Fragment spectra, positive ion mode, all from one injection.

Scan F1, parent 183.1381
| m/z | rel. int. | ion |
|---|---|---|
| 123.081 | 100 | C8H11O+ loss of C3H8O |
| 123.044 | 71 |  |
| 95.049 | 55 | C6H7O+ loss of C5H12O |
| 97.065 | 27 | C6H9O+ loss of C5H10O |
| 165.091 | 26 |  |
| 95.086 | 24 | C7H11+ loss of C4H8O2 |
| 119.086 | 23 | C9H11+ loss of C2H8O2 |
| 155.070 | 22 |  |
| 99.081 | 21 | C6H11O+ loss of C5H8O |
| 93.070 | 21 | C7H9+ loss of C4H10O2 |
| 140.047 | 19 |  |
| 125.060 | 19 | C7H9O2+ loss of C4H10 |
| 137.096 | 17 | C9H13O+ loss of C2H6O |
| 147.081 | 16 |  |
What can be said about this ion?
Composition C11H19O2+; not identified further. Estimated probability 1.00. Retention 180 s.

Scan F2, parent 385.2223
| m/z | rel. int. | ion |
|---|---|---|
| 95.086 | 100 | C7H11+ |
| 125.096 | 30 | C8H13O+ |
| 97.101 | 26 | C7H13+ |
| 385.222 | 24 | precursor |
| 189.113 | 17 | C9H17O4+ |
| 227.128 | 15 | C12H19O4+ |
| 109.102 | 11 | C8H13+ |
| 83.086 | 11 | C6H11+ |
| 67.055 | 11 | C5H7+ |
| 275.201 | 9 | C18H27O2+ |
| 107.086 | 9 | C8H11+ |
| 55.055 | 8 | C4H7+ |
| 93.070 | 8 | C7H9+ |
| 171.102 | 7 | C9H15O3+ |
Identity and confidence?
Formula only (level 4): ion C20H33O7+; adduct uncertain. Retention 235 s.

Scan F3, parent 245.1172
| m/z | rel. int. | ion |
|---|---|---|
| 203.070 | 100 | C12H11O3+ loss of C3H6 |
| 187.075 | 83 | C12H11O2+ loss of C3H6O |
| 185.096 | 81 | C13H13O+ loss of C2H4O2 |
| 245.117 | 72 | precursor |
| 173.060 | 43 | C11H9O2+ loss of C4H8O |
| 125.096 | 34 | C8H13O+ |
| 71.050 | 28 | C4H7O+ |
| 227.107 | 26 | C15H15O2+ loss of H2O |
| 185.060 | 24 | C12H9O2+ loss of C3H8O |
| 157.065 | 21 | C11H9O+ loss of C4H8O2 |
| 145.065 | 18 | C10H9O+ |
| 97.101 | 18 | C7H13+ |
| 107.086 | 14 | C8H11+ |
| 109.065 | 13 | C7H9O+ |
Identity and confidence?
Composition C15H17O3+; not identified further. Estimated probability 0.99. Retention 149 s.

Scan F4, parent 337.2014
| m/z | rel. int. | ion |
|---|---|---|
| 167.107 | 100 | C10H15O2+ |
| 107.086 | 90 | C8H11+ |
| 125.096 | 26 | C8H13O+ |
| 97.101 | 21 | C7H13+ |
| 149.097 | 19 | C10H13O+ |
| 121.101 | 18 | C9H13+ |
| 189.113 | 12 | C9H17O4+ |
| 95.086 | 10 | C7H11+ |
| 93.070 | 8 | C7H9+ |
| 337.200 | 8 | precursor |
| 81.070 | 8 | C6H9+ |
| 167.071 | 7 | C9H11O3+ |
| 83.086 | 6 | C6H11+ |
| 151.112 | 6 | C10H15O+ |
Best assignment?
Composition C19H29O5+; not identified further. Estimated probability 0.99. Retention 259 s.

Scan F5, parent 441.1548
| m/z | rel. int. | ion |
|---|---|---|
| 352.131 | 100 | C21H20O5+• |
| 151.076 | 34 | C9H11O2+ |
| 322.120 | 31 | C20H18O4+• |
| 334.120 | 30 | C21H18O4+• |
| 319.096 | 22 | C20H15O4+ |
| 303.101 | 19 | C20H15O3+ |
| 321.114 | 18 |  |
| 125.096 | 18 | C8H13O+ |
| 405.134 | 17 | C24H21O6+ loss of 2 H2O |
| 97.101 | 16 | C7H13+ |
| 81.070 | 14 | C6H9+ |
| 107.086 | 13 | C8H11+ |
| 95.086 | 12 | C7H11+ |
| 291.102 | 12 | C19H15O3+ |
Best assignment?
Tentative composition C24H25O8+. Estimated probability 0.56. Retention 244 s.

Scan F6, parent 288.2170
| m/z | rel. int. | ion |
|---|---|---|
| 199.133 | 100 | C11H19O3+ loss of C4H11NO |
| 288.217 | 37 | precursor |
| 168.074 | 11 |  |
| 109.101 | 8 | C8H13+ |
| 196.105 | 6 |  |
| 167.071 | 6 |  |
| 214.116 | 6 |  |
| 164.079 | 5 |  |
| 67.055 | 5 | C5H7+ |
| 73.029 | 5 | C3H5O2+ |
| 195.101 | 4 |  |
| 253.143 | 3 |  |
| 207.138 | 3 |  |
| 99.044 | 2 |  |
Which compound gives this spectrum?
Composition C15H30NO4+; not identified further. Estimated probability 0.94. Retention 154 s.

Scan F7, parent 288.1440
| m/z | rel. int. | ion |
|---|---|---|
| 253.107 | 100 | C13H17O5+ loss of H2O + NH3 |
| 271.118 | 39 | C13H19O6+ loss of NH3 |
| 235.097 | 31 | C13H15O4+ loss of 2 H2O + NH3 |
| 125.060 | 24 | C7H9O2+ |
| 193.086 | 19 | C11H13O3+ loss of C2H9NO3 |
| 209.117 | 18 | C12H17O3+ loss of CH5NO3 |
| 207.102 | 18 | C12H15O3+ loss of CH7NO3 |
| 149.096 | 14 | C10H13O+ |
| 99.044 | 12 | C5H7O2+ |
| 147.081 | 9 | C10H11O+ |
| 127.039 | 9 | C6H7O3+ |
| 217.085 | 8 | C13H13O3+ loss of H9NO3 |
| 123.044 | 8 | C7H7O2+ |
| 87.044 | 8 | C4H7O2+ |
What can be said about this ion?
Composition C13H22NO6+; not identified further. Estimated probability 1.00. Retention 134 s.

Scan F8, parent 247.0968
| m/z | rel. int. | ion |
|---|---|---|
| 176.083 | 100 | C11H12O2+• |
| 190.063 | 45 | C11H10O3+• |
| 161.060 | 23 | C10H9O2+ loss of C4H6O2 |
| 187.076 | 21 | C12H11O2+ loss of C2H4O2 |
| 175.076 | 20 | C11H11O2+ loss of C3H4O2 |
| 159.081 | 16 | C11H11O+ loss of C3H4O3 |
| 191.107 | 14 | C12H15O2+ loss of C2O2 |
| 247.097 | 11 | precursor |
| 161.096 | 11 | C11H13O+ loss of C3H2O3 |
| 189.092 | 11 | C12H13O2+ loss of C2H2O2 |
| 160.052 | 6 |  |
| 147.081 | 6 | C10H11O+ |
| 229.123 | 6 |  |
| 119.086 | 6 | C9H11+ |
Identity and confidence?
Composition C14H15O4+; not identified further. Estimated probability 0.99. Retention 200 s.

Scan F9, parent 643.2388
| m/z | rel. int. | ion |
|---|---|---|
| 167.071 | 100 | C9H11O3+ |
| 417.155 | 40 | C22H25O8+ |
| 181.050 | 31 | C9H9O4+ |
| 173.060 | 22 | C11H9O2+ |
| 387.145 | 11 | C21H23O7+ |
| 233.081 | 10 | C13H13O4+ |
| 205.086 | 8 | C12H13O3+ |
| 235.097 | 5 | C13H15O4+ |
| 191.070 | 5 | C11H11O3+ |
| 184.073 | 4 |  |
| 385.130 | 4 |  |
| 145.065 | 4 | C10H9O+ |
| 514.761 | 3 |  |
| 613.723 | 3 |  |
Best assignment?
Ion C33H39O13+, likely [M+H]+ of C33H38O13; structure open. Estimated probability 0.91. Retention 194 s.

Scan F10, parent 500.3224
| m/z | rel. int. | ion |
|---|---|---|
| 183.102 | 100 | C10H15O3+ |
| 295.190 | 55 | C17H27O4+ |
| 195.102 | 48 | C11H15O3+ |
| 277.181 | 44 | C17H25O3+ |
| 167.107 | 27 | C10H15O2+ |
| 165.091 | 26 | C10H13O2+ |
| 213.113 | 24 | C11H17O4+ |
| 153.092 | 21 | C9H13O2+ |
| 209.118 | 19 | C12H17O3+ |
| 125.097 | 18 | C8H13O+ |
| 151.113 | 16 |  |
| 99.045 | 16 | C5H7O2+ |
| 133.102 | 13 | C10H13+ |
| 139.112 | 13 | C9H15O+ |
What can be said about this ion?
Ion C26H46NO8+, likely [M+NH4]+ of C26H42O8; structure open. Estimated probability 0.93. Retention 279 s.

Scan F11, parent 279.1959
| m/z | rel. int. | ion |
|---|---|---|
| 151.112 | 100 | C10H15O+ |
| 279.196 | 96 | precursor |
| 81.070 | 50 | C6H9+ |
| 163.112 | 40 | C11H15O+ |
| 95.049 | 37 | C6H7O+ |
| 95.086 | 33 | C7H11+ |
| 109.065 | 30 | C7H9O+ |
| 261.185 | 29 | C17H25O2+ loss of H2O |
| 71.086 | 28 | C5H11+ |
| 67.055 | 26 | C5H7+ |
| 109.101 | 26 | C8H13+ |
| 99.081 | 22 | C6H11O+ |
| 93.070 | 21 | C7H9+ |
| 107.086 | 21 | C8H11+ |
Which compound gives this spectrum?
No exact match. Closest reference: FA 18:3;O ([M+H]+ 295.2268), shifted by -16.0313 (-CH4). That gives C17H26O3 ([M+H]+). The scaffold is a hypothesis. Retention 260 s.

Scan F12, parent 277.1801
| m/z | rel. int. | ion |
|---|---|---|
| 133.101 | 100 | C10H13+ |
| 159.117 | 88 | C12H15+ |
| 135.081 | 82 | C9H11O+ |
| 173.133 | 78 | C13H17+ |
| 107.086 | 75 | C8H11+ |
| 277.180 | 72 | precursor |
| 99.044 | 64 | C5H7O2+ |
| 125.096 | 63 | C8H13O+ |
| 95.086 | 63 | C7H11+ |
| 149.133 | 60 | C11H17+ |
| 201.164 | 58 | C15H21+ loss of C2H4O3 |
| 123.080 | 53 | C8H11O+ |
| 93.070 | 51 | C7H9+ |
| 201.128 | 51 | C14H17O+ loss of C3H8O2 |
Best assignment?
Composition C17H25O3+; not identified further. Estimated probability 1.00. Retention 181 s.

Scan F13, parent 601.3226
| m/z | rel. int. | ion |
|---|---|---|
| 227.128 | 100 | C12H19O4+ |
| 125.096 | 60 | C8H13O+ |
| 123.081 | 59 | C8H11O+ |
| 97.101 | 49 | C7H13+ |
| 189.112 | 49 | C9H17O4+ |
| 413.219 | 45 |  |
| 81.070 | 35 | C6H9+ |
| 153.092 | 28 | C9H13O2+ |
| 95.086 | 26 | C7H11+ |
| 397.224 | 25 | C21H33O7+ |
| 141.092 | 19 | C8H13O2+ |
| 107.086 | 18 | C8H11+ |
| 79.055 | 16 | C6H7+ |
| 171.102 | 16 | C9H15O3+ |
Which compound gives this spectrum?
Ion C30H49O12+, likely [M+H]+ of C30H48O12; structure open. Estimated probability 0.90. Retention 279 s.

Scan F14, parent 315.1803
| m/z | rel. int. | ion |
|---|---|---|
| 109.065 | 100 | C7H9O+ |
| 125.096 | 50 | C8H13O+ |
| 81.070 | 40 | C6H9+ |
| 97.101 | 40 | C7H13+ |
| 189.112 | 39 | C9H17O4+ |
| 127.076 | 28 | C7H11O2+ |
| 83.086 | 14 | C6H11+ |
| 171.102 | 12 | C9H15O3+ |
| 55.055 | 11 | C4H7+ |
| 107.086 | 10 | C8H11+ |
| 283.097 | 10 |  |
| 97.065 | 10 | C6H9O+ |
| 79.055 | 7 | C6H7+ |
| 99.081 | 7 | C6H11O+ |
Annotation?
Composition C16H27O6+; not identified further. Estimated probability 0.99. Retention 238 s.

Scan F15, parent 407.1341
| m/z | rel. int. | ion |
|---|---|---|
| 181.050 | 100 | C9H9O4+ |
| 208.073 | 84 | C11H12O4+• |
| 99.044 | 56 | C5H7O2+ |
| 226.084 | 55 | C11H14O5+• |
| 109.065 | 38 | C7H9O+ |
| 137.060 | 31 | C8H9O2+ |
| 225.076 | 28 | C11H13O5+ |
| 123.081 | 28 | C8H11O+ |
| 180.078 | 26 | C10H12O3+• |
| 165.055 | 26 | C9H9O3+ |
| 111.081 | 25 | C7H11O+ |
| 95.049 | 25 | C6H7O+ |
| 207.066 | 25 | C11H11O4+ |
| 71.050 | 25 | C4H7O+ |
What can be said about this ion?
Ion C20H23O9+, likely [M+H]+ of C20H22O9; structure open. Estimated probability 0.77. Retention 199 s.

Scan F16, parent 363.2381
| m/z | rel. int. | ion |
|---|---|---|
| 167.070 | 100 | C9H11O3+ |
| 217.143 | 19 | C11H21O4+ |
| 83.086 | 15 | C6H11+ |
| 125.096 | 12 | C8H13O+ |
| 97.101 | 9 | C7H13+ |
| 111.081 | 9 | C7H11O+ |
| 55.055 | 7 | C4H7+ |
| 95.086 | 6 | C7H11+ |
| 93.070 | 6 | C7H9+ |
| 203.128 | 6 | C10H19O4+ |
| 318.111 | 6 |  |
| 85.029 | 6 | C4H5O2+ |
| 153.092 | 6 | C9H13O2+ |
| 99.044 | 5 | C5H7O2+ |
What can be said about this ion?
Ion C18H35O7+, likely [M+H]+ of C18H34O7; structure open. Estimated probability 0.96. Retention 209 s.

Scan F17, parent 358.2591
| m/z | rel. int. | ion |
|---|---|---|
| 91.054 | 100 | C7H7+ |
| 59.050 | 27 | C3H7O+ |
| 115.075 | 23 | C6H11O2+ |
| 255.252 | 8 |  |
| 131.086 | 6 | C10H11+ |
| 57.034 | 5 | C3H5O+ |
| 117.091 | 5 | C6H13O2+ |
| 341.233 | 4 | C19H33O5+ loss of NH3 |
| 119.086 | 4 | C9H11+ |
| 314.369 | 4 |  |
| 151.112 | 4 |  |
| 314.337 | 3 |  |
| 179.107 | 3 |  |
| 97.065 | 3 |  |
What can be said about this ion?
Composition C19H36NO5+; not identified further. Estimated probability 0.96. Retention 267 s.

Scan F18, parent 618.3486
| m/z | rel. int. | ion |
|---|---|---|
| 227.128 | 100 | C12H19O4+ |
| 123.081 | 43 | C8H11O+ |
| 125.096 | 41 | C8H13O+ |
| 413.218 | 36 | C21H33O8+ |
| 189.112 | 35 | C9H17O4+ |
| 97.101 | 27 | C7H13+ |
| 397.223 | 23 | C21H33O7+ |
| 153.091 | 22 | C9H13O2+ |
| 81.070 | 16 | C6H9+ |
| 95.086 | 14 | C7H11+ |
| 171.102 | 13 | C9H15O3+ |
| 141.091 | 13 | C8H13O2+ |
| 187.097 | 12 | C9H15O4+ |
| 107.086 | 9 | C8H11+ |
What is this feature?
Composition C30H52NO12+; not identified further. This ion alone may not settle the call. Estimated probability 0.93. Retention 278 s.

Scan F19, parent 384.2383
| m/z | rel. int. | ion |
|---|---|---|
| 99.044 | 100 | C5H7O2+ |
| 223.133 | 62 | C13H19O3+ |
| 205.123 | 53 | C13H17O2+ |
| 367.212 | 41 | C20H31O6+ loss of NH3 |
| 349.200 | 39 |  |
| 331.192 | 27 |  |
| 71.050 | 18 | C4H7O+ |
| 267.160 | 16 | C15H23O4+ |
| 165.128 | 16 | C11H17O+ |
| 167.107 | 15 | C10H15O2+ |
| 187.113 | 14 | C13H15O+ |
| 195.102 | 14 | C11H15O3+ |
| 149.097 | 13 | C10H13O+ |
| 107.086 | 12 | C8H11+ |
Identity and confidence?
Level 4: C20H30O6 | [M+NH4]+. Retention 244 s.

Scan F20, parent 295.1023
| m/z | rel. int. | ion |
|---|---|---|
| 115.039 | 100 | C5H7O3+ |
| 69.034 | 95 | C4H5O+ |
| 97.029 | 88 | C5H5O2+ |
| 87.044 | 76 | C4H7O2+ |
| 85.029 | 65 | C4H5O2+ |
| 209.117 | 64 |  |
| 133.050 | 63 | C5H9O4+ |
| 145.050 | 35 | C6H9O4+ |
| 277.123 | 32 |  |
| 125.060 | 29 | C7H9O2+ |
| 211.076 | 27 |  |
| 99.044 | 24 | C5H7O2+ |
| 127.039 | 21 | C6H7O3+ |
| 109.065 | 21 | C7H9O+ |
Annotation?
Ion C11H19O9+, likely [M+H]+ of C11H18O9; structure open. Estimated probability 0.75. Retention 149 s.

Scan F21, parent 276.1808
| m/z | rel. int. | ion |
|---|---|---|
| 241.144 | 100 | C13H21O4+ loss of H2O + NH3 |
| 99.044 | 80 | C5H7O2+ |
| 223.133 | 60 | C13H19O3+ loss of 2 H2O + NH3 |
| 205.123 | 24 | C13H17O2+ loss of H9NO3 |
| 141.055 | 21 | C7H9O3+ |
| 101.060 | 20 | C5H9O2+ |
| 127.075 | 18 | C7H11O2+ |
| 71.050 | 13 | C4H7O+ |
| 216.074 | 12 |  |
| 241.108 | 12 |  |
| 135.081 | 11 | C9H11O+ |
| 159.102 | 11 | C8H15O3+ |
| 99.081 | 10 | C6H11O+ |
| 95.049 | 10 | C6H7O+ |
Which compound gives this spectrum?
Composition C13H26NO5+; not identified further. Estimated probability 1.00. Retention 149 s.

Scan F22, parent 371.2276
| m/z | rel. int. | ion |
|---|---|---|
| 89.060 | 100 | C4H9O2+ (piece *CCOCCO) |
| 133.086 | 54 | C6H13O3+ (piece *CCOCCOCCO) |
| 177.112 | 11 | C8H17O4+ (piece *CCOCCOCCOCCO) |
| 87.044 | 4 | C4H7O2+ |
| 149.096 | 4 |  |
| 107.071 | 4 |  |
| 209.155 | 3 |  |
| 254.869 | 2 |  |
| 205.118 | 2 |  |
| 200.209 | 2 |  |
What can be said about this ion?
[M+H]+ of C16H34O9: Octaethylene glycol, OCCOCCOCCOCCOCCOCCOCCOCCO. Likely class: Organooxygen compounds. Estimated probability 0.92. Retention 138 s.
Possible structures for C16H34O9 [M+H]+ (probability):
  Octaethylene glycol, OCCOCCOCCOCCOCCOCCOCCOCCO, p=92%
  other, p=8%

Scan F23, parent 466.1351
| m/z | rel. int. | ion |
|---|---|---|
| 181.050 | 100 | C9H9O4+ |
| 124.039 | 36 | C6H6NO2+ |
| 106.029 | 19 | C6H4NO+ |
| 268.082 | 16 | C12H14NO6+ |
| 250.072 | 11 | C12H12NO5+ |
| 109.028 | 6 | C6H5O2+ |
| 314.204 | 6 |  |
| 127.039 | 6 | C6H7O3+ |
| 314.234 | 6 |  |
| 155.071 | 6 | C8H11O3+ |
| 172.045 | 5 | C3H10NO7+ |
| 224.223 | 5 |  |
| 101.006 | 4 |  |
| 53.003 | 4 |  |
Annotation?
Composition C21H24NO11+; not identified further. Estimated probability 1.00. Retention 137 s.

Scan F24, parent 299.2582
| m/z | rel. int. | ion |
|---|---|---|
| 97.101 | 100 | C7H13+ |
| 69.070 | 90 | C5H9+ |
| 83.086 | 81 | C6H11+ |
| 95.086 | 49 | C7H11+ |
| 71.086 | 44 | C5H11+ |
| 81.070 | 42 | C6H9+ |
| 111.117 | 38 | C8H15+ |
| 55.055 | 36 |  |
| 109.101 | 35 | C8H13+ |
| 263.237 | 34 | C18H31O+ loss of 2 H2O |
| 245.226 | 30 | C18H29+ loss of 3 H2O |
| 57.070 | 30 | C4H9+ |
| 133.101 | 29 | C10H13+ |
| 147.117 | 28 | C11H15+ |
Best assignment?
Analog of FA 18:2; mass difference +18.0106, +H2O. That gives C18H35O3+. Likely change: water added: a hydrated form, or a less dehydrated ion of the same compound. The formula is firmer than the structure. Retention 274 s.

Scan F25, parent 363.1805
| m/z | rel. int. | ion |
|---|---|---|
| 137.060 | 100 | C8H9O2+ |
| 163.076 | 47 | C10H11O2+ |
| 167.070 | 28 | C9H11O3+ |
| 133.065 | 20 | C9H9O+ |
| 131.049 | 11 | C9H7O+ |
| 363.179 | 9 | precursor |
| 135.081 | 9 | C9H11O+ |
| 151.076 | 9 | C9H11O2+ |
| 121.065 | 4 | C8H9O+ |
| 203.107 | 4 | C13H15O2+ |
| 109.065 | 4 | C7H9O+ |
| 99.044 | 4 | C5H7O2+ |
| 105.070 | 4 |  |
| 81.070 | 4 |  |
What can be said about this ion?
Composition C20H27O6+; not identified further. Estimated probability 1.00. Retention 171 s.

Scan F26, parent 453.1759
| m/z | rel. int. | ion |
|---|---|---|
| 155.070 | 100 | C8H11O3+ |
| 227.092 | 66 | C11H15O5+ |
| 181.050 | 51 | C9H9O4+ |
| 209.081 | 46 | C11H13O4+ |
| 140.047 | 33 | C7H8O3+• |
| 73.029 | 21 | C3H5O2+ |
| 181.086 | 15 | C10H13O3+ |
| 177.055 | 12 | C10H9O3+ |
| 149.060 | 12 | C9H9O2+ |
| 123.045 | 8 | C7H7O2+ |
| 153.055 | 8 | C8H9O3+ |
| 191.070 | 7 | C11H11O3+ |
| 167.071 | 6 | C9H11O3+ |
| 225.076 | 6 | C11H13O5+ |
Best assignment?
Composition C22H29O10+; not identified further. Estimated probability 1.00. Retention 161 s.

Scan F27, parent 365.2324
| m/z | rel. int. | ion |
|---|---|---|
| 99.044 | 100 | C5H7O2+ |
| 165.091 | 26 | C10H13O2+ |
| 71.050 | 25 | C4H7O+ |
| 123.080 | 24 | C8H11O+ |
| 365.232 | 22 | precursor |
| 119.086 | 19 | C9H11+ |
| 135.081 | 17 | C9H11O+ |
| 95.086 | 17 | C7H11+ |
| 149.096 | 15 | C10H13O+ |
| 145.101 | 15 | C11H13+ |
| 107.086 | 15 | C8H11+ |
| 125.060 | 15 | C7H9O2+ |
| 109.065 | 15 | C7H9O+ |
| 159.117 | 15 | C12H15+ |
What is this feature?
Composition C21H33O5+; not identified further. Estimated probability 0.95. Retention 251 s.

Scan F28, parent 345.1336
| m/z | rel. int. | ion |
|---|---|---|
| 313.107 | 100 | C18H17O5+ loss of CH4O |
| 345.133 | 62 | precursor |
| 191.070 | 59 | C11H11O3+ |
| 137.060 | 36 | C8H9O2+ |
| 131.049 | 26 | C9H7O+ |
| 95.086 | 21 | C7H11+ |
| 125.097 | 19 | C8H13O+ |
| 99.081 | 18 | C6H11O+ |
| 179.107 | 18 | C11H15O2+ |
| 93.070 | 17 | C7H9+ |
| 81.070 | 17 | C6H9+ |
| 175.112 | 16 | C12H15O+ |
| 83.086 | 16 | C6H11+ |
| 253.085 | 16 |  |
Annotation?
Composition C19H21O6+; not identified further. Estimated probability 0.99. Retention 232 s.

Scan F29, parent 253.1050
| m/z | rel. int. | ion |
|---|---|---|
| 253.104 | 100 | precursor |
| 193.084 | 32 | C9H14NaO3+ loss of C2H4O2 |
| 235.108 | 21 |  |
| 95.049 | 11 | C6H7O+ |
| 121.040 | 7 |  |
| 161.061 | 6 | C10H9O2+ loss of CH9NaO3 |
| 123.081 | 6 | C8H11O+ |
| 69.071 | 4 | C5H9+ |
Identity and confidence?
Composition C11H18NaO5+; not identified further. This ion alone may not settle the call. Estimated probability 0.94. Retention 62 s.

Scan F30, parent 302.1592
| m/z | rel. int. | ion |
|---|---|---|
| 267.123 | 100 | C14H19O5+ loss of H2O + NH3 |
| 285.133 | 39 | C14H21O6+ loss of NH3 |
| 249.112 | 37 | C14H17O4+ loss of 2 H2O + NH3 |
| 125.060 | 34 | C7H9O2+ |
| 99.044 | 23 | C5H7O2+ |
| 203.107 | 16 | C13H15O2+ loss of CH9NO4 |
| 231.102 | 15 | C14H15O3+ loss of H9NO3 |
| 221.117 | 14 | C13H17O3+ loss of CH7NO3 |
| 207.102 | 11 | C12H15O3+ loss of C2H9NO3 |
| 123.081 | 10 | C8H11O+ |
| 141.091 | 8 | C8H13O2+ |
| 86.096 | 7 |  |
| 113.060 | 7 | C6H9O2+ |
| 97.065 | 7 | C6H9O+ |
What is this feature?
Ion C14H24NO6+, likely [M+NH4]+ of C14H20O6; structure open. Estimated probability 0.98. Retention 136 s.

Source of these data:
Sample origin: Homo sapiens
Mass spectrometer: Q Exactive
Run details: material: skin swab
Study: Pharm vs Control Skin study
MassIVE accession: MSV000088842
